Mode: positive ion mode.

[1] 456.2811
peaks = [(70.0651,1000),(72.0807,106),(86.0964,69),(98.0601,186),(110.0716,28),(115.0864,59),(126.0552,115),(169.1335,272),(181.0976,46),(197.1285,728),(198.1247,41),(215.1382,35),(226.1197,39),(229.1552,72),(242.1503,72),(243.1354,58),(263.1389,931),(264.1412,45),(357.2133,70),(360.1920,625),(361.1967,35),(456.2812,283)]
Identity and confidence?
Likely formula C21H37N5O6 ([M+H]+, ion C21H38N5O6+). (p = 0.94). tR 2.7 min.

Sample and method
Sample origin: Burkholderia
Mass spectrometer: impact
Treatment: untreated control
Medium: LB
Data set: Burkholderia trimethoprim LB
Repository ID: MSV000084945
